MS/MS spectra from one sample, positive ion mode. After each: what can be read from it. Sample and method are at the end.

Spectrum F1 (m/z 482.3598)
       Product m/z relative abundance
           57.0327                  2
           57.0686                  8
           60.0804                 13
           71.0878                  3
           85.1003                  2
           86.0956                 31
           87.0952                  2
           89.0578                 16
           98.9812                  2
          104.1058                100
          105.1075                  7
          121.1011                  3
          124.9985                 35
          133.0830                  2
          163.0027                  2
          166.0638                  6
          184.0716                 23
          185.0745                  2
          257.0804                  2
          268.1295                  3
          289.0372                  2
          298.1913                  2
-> LPC O-16:0, C24H52NO6P, [M+H]+ (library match). tR 3.7 min.
Annotated peaks: 184.0716 C5H15NO4P+; 124.9985 C2H6O4P+; 104.1058 C5H14NO+; 86.0956 C5H12N+; 85.1003 C6H13+; 60.0804 C3H10N+; 57.0686 C4H9+

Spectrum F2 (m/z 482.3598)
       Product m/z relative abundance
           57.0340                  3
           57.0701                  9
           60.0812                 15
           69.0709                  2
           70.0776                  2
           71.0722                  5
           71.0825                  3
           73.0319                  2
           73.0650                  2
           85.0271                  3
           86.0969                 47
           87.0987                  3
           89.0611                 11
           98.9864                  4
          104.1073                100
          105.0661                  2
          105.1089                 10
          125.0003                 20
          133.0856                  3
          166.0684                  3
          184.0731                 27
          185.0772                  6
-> Lipid LPC O-16:0 (C24H52NO6P, [M+H]+), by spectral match. tR 3.7 min.
Annotated peaks: 184.0731 C5H15NO4P+; 125.0003 C2H6O4P+; 104.1073 C5H14NO+; 86.0969 C5H12N+; 60.0812 C3H10N+; 57.0701 C4H9+

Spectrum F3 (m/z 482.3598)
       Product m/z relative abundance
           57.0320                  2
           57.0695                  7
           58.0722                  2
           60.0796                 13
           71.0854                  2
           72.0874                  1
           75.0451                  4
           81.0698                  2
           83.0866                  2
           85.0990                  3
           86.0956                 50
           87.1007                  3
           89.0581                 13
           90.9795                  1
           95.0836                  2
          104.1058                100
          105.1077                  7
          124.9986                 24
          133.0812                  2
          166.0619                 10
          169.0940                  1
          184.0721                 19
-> Lipid LPC O-16:0 (C24H52NO6P, [M+H]+), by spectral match. The spectrum gives chain length, not branching or attachment site. tR 3.7 min.
Annotated peaks: 184.0721 C5H15NO4P+; 124.9986 C2H6O4P+; 104.1058 C5H14NO+; 86.0956 C5H12N+; 75.0451 C3H7O2+; 71.0854 C5H11+; 60.0796 C3H10N+; 57.0695 C4H9+

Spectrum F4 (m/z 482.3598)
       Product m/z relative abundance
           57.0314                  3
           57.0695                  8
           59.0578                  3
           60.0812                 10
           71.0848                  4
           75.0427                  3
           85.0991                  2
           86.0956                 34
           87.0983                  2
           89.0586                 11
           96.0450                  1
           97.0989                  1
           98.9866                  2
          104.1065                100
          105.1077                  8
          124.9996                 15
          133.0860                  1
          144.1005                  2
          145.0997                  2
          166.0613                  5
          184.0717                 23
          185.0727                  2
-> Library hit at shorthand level: LPC O-16:0 | C24H52NO6P | [M+H]+. The spectrum gives chain length, not branching or attachment site. tR 3.7 min.
Annotated peaks: 184.0717 C5H15NO4P+; 124.9996 C2H6O4P+; 104.1065 C5H14NO+; 86.0956 C5H12N+; 75.0427 C3H7O2+; 71.0848 C5H11+; 60.0812 C3H10N+; 57.0695 C4H9+

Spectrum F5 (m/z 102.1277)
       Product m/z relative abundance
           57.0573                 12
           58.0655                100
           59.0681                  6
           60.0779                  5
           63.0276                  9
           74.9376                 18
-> C6H16N+; most likely C6H15N as [M+H]+. No structure assigned. tR 3.7 min.
Annotated peaks: 58.0655 C3H8N+ (C3H8 lost)
Candidates for C6H15N [M+H]+, with the chance of each: Triethylamine, CCN(CC)CC, p=44%; 1,3-Dimethylbutylamine, CC(C)CC(C)N, p=9%; 4-methylpentan-1-amine, CC(C)CCCN, p=8%; N,N-dimethylbutylamine, CCCCN(C)C, p=5%; something else, p=34%

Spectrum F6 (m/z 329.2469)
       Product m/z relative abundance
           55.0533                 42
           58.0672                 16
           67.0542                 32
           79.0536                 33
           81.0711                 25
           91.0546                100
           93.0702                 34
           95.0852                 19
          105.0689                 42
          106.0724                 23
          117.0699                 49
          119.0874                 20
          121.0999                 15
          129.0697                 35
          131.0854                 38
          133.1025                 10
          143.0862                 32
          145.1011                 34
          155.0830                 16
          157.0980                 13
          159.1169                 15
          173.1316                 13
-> The ion is C22H33O2+. tR 3.7 min.
Annotated peaks: 173.1316 C13H17+; 159.1169 C12H15+; 145.1011 C11H13+; 143.0862 C11H11+; 133.1025 C10H13+; 131.0854 C10H11+; 129.0697 C10H9+; 121.0999 C9H13+; 117.0699 C9H9+; 105.0689 C8H9+; 95.0852 C7H11+; 93.0702 C7H9+; 91.0546 C7H7+; 81.0711 C6H9+; 79.0536 C6H7+; 67.0542 C5H7+; 55.0533 C4H7+

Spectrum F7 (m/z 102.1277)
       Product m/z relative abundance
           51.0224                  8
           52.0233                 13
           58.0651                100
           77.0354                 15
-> C6H16N+; most likely C6H15N as [M+H]+. No structure assigned. Class: Organonitrogen compounds. tR 3.8 min.
Annotated peaks: 58.0651 C3H8N+ (C3H8 lost)
Candidates for C6H15N [M+H]+, with the chance of each: Triethylamine, CCN(CC)CC, p=37%; Dipropylamine, CCCNCCC, p=10%; 1,3-Dimethylbutylamine, CC(C)CC(C)N, p=9%; something else, p=44%

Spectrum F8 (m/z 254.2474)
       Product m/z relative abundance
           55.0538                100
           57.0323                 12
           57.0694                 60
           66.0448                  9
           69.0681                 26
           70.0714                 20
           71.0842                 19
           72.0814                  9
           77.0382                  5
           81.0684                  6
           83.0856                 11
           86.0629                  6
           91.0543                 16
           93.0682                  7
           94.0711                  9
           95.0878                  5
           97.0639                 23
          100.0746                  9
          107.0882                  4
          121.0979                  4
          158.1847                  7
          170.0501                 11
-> The ion is C16H32NO+. tR 3.8 min.
Annotated peaks: 100.0746 C5H10NO+; 97.0639 C6H9O+; 91.0543 C7H7+; 83.0856 C6H11+; 81.0684 C6H9+; 77.0382 C6H5+; 72.0814 C4H10N+; 71.0842 C5H11+; 57.0694 C4H9+; 57.0323 C3H5O+; 55.0538 C4H7+

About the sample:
Study organism: Marine sponges, algae and tunicates
Study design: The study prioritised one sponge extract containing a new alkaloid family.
Extract: n-BuOH partition of EtOH extract
Material: marine sponge n-BuOH extract
Method: UPLC-QTOF MS/MS, Agilent 6545
Project: Marine Specimens Lab
